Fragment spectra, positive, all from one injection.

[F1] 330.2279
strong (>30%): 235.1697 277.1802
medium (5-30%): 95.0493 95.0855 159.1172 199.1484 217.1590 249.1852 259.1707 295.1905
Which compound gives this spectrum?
The ion is C17H32NO5+. Retention 7.9 min.
Peak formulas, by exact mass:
95.0493 C6H7O+
95.0855 C7H11+
159.1172 C12H15+
199.1484 C15H19+
217.1590 C15H21O+
235.1697 C15H23O2+ (loss of C2H9NO3)
249.1852 C16H25O2+ (loss of CH7NO3)
277.1802 C17H25O3+ (loss of 2 H2O + NH3)
295.1905 C17H27O4+ (loss of H2O + NH3)

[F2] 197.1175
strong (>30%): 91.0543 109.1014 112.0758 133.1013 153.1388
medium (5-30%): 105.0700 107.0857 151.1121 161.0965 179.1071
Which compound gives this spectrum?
The ion is C11H17O3+. Retention 7.9 min.
Peak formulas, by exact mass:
91.0543 C7H7+
105.0700 C8H9+ (loss of C3H8O3)
107.0857 C8H11+ (loss of C3H6O3)
109.1014 C8H13+ (loss of C3H4O3)
133.1013 C10H13+ (loss of CH2O2 + H2O)
151.1121 C10H15O+ (loss of CH2O2)
161.0965 C11H13O+ (loss of 2 H2O)
179.1071 C11H15O2+ (loss of H2O)

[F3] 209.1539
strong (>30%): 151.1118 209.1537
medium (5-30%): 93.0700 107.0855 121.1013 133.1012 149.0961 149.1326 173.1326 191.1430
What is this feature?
The ion is C13H21O2+. Retention 7.9 min.
Peak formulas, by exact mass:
93.0700 C7H9+
107.0855 C8H11+
133.1012 C10H13+ (loss of C3H8O2)
149.0961 C10H13O+ (loss of C3H8O)
149.1326 C11H17+ (loss of C2H4O2)
151.1118 C10H15O+ (loss of C3H6O)
173.1326 C13H17+ (loss of 2 H2O)
191.1430 C13H19O+ (loss of H2O)
209.1537 C13H21O2+ precursor

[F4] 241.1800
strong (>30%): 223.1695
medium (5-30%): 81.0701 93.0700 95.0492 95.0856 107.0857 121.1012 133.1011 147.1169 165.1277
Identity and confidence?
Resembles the [M+H]+ spectrum of FA 18:2;O (m/z 297.2424); the precursor differs by -C4H8. Formula C14H24O3, [M+H]+. The scaffold is a hypothesis. Retention 7.9 min.
Peak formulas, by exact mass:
81.0701 C6H9+
93.0700 C7H9+
95.0492 C6H7O+
95.0856 C7H11+
107.0857 C8H11+
147.1169 C11H15+ (loss of C3H10O3)
165.1277 C11H17O+ (loss of C3H8O2)
223.1695 C14H23O2+ (loss of H2O)

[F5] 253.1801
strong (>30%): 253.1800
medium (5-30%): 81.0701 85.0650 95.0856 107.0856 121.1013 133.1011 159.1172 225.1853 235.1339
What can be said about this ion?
The ion is C15H25O3+. Retention 7.9 min.
Peak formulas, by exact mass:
81.0701 C6H9+
85.0650 C5H9O+
95.0856 C7H11+
107.0856 C8H11+
133.1011 C10H13+
159.1172 C12H15+ (loss of C3H10O3)
225.1853 C14H25O2+ (loss of CO)
253.1800 C15H25O3+ precursor

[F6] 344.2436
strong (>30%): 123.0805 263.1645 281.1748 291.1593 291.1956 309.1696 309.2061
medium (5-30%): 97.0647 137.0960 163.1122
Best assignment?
Ion C18H34NO5+, likely [M+NH4]+ of C18H30O5; structure open. Retention 8.0 min.
Peak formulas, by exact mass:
97.0647 C6H9O+
137.0960 C9H13O+
163.1122 C11H15O+
263.1645 C16H23O3+ (loss of C2H11NO2)
281.1748 C16H25O4+ (loss of C2H9NO)
291.1956 C18H27O3+ (loss of 2 H2O + NH3)
309.2061 C18H29O4+ (loss of H2O + NH3)

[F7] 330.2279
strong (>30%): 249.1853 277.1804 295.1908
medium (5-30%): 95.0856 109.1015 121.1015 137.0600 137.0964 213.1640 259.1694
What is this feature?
The ion is C17H32NO5+. Retention 8.0 min.
Peak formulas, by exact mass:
95.0856 C7H11+
109.1015 C8H13+
137.0600 C8H9O2+
137.0964 C9H13O+
213.1640 C16H21+
249.1853 C16H25O2+ (loss of CH7NO3)
259.1694 C17H23O2+ (loss of H9NO3)
277.1804 C17H25O3+ (loss of 2 H2O + NH3)
295.1908 C17H27O4+ (loss of H2O + NH3)

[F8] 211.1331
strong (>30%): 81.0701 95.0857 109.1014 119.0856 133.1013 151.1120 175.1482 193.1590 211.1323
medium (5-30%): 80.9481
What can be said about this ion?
The ion is C12H19O3+. Retention 8.0 min.
Peak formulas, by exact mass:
81.0701 C6H9+
95.0857 C7H11+
109.1014 C8H13+
119.0856 C9H11+ (loss of C3H8O3)
133.1013 C10H13+ (loss of C2H6O3)
151.1120 C10H15O+ (loss of C2H4O2)
211.1323 C12H19O3+ precursor

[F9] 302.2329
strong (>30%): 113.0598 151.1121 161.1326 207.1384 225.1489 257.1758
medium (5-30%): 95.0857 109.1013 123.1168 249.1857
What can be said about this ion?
The ion is C16H32NO4+. Retention 8.0 min.
Peak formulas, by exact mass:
95.0857 C7H11+
109.1013 C8H13+
113.0598 C6H9O2+
123.1168 C9H15+
151.1121 C10H15O+
161.1326 C12H17+
207.1384 C13H19O2+ (loss of C3H13NO2)
225.1489 C13H21O3+ (loss of C3H11NO)
249.1857 C16H25O2+ (loss of 2 H2O + NH3)
257.1758 C14H25O4+ (loss of C2H7N)

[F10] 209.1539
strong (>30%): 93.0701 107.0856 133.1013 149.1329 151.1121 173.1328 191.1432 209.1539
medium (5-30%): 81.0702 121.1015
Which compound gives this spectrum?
The ion is C13H21O2+. May be an in-source fragment. Retention 8.0 min.
Peak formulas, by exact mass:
81.0702 C6H9+
93.0701 C7H9+
107.0856 C8H11+
133.1013 C10H13+ (loss of C3H8O2)
149.1329 C11H17+ (loss of C2H4O2)
151.1121 C10H15O+ (loss of C3H6O)
173.1328 C13H17+ (loss of 2 H2O)
191.1432 C13H19O+ (loss of H2O)
209.1539 C13H21O2+ precursor

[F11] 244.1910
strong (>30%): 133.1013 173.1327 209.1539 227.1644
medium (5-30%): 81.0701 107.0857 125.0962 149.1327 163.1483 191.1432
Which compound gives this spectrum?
The ion is C13H26NO3+. Retention 8.0 min.
Peak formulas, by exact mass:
81.0701 C6H9+
107.0857 C8H11+
125.0962 C8H13O+
133.1013 C10H13+
149.1327 C11H17+ (loss of C2H9NO3)
163.1483 C12H19+ (loss of CH7NO3)
173.1327 C13H17+ (loss of H9NO3)
191.1432 C13H19O+ (loss of 2 H2O + NH3)
209.1539 C13H21O2+ (loss of H2O + NH3)
227.1644 C13H23O3+ (loss of NH3)

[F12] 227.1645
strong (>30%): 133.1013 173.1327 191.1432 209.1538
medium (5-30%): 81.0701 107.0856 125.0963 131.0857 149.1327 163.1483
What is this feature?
The ion is C13H23O3+. Retention 8.0 min.
Peak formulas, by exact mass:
81.0701 C6H9+
107.0856 C8H11+
125.0963 C8H13O+
131.0857 C10H11+ (loss of C3H12O3)
133.1013 C10H13+ (loss of C3H10O3)
149.1327 C11H17+ (loss of C2H6O3)
163.1483 C12H19+ (loss of CH2O2 + H2O)
173.1327 C13H17+ (loss of 3 H2O)
191.1432 C13H19O+ (loss of 2 H2O)
209.1538 C13H21O2+ (loss of H2O)

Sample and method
Source given for the study: Ocean Environmental Samples
Acquired on: Q Exactive
Study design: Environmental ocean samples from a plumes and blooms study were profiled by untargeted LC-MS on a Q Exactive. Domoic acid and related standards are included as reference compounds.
Sample: method: Q Exactive LC-MS
Title: 220420 PlumesBlooms EnvMetabOrbi
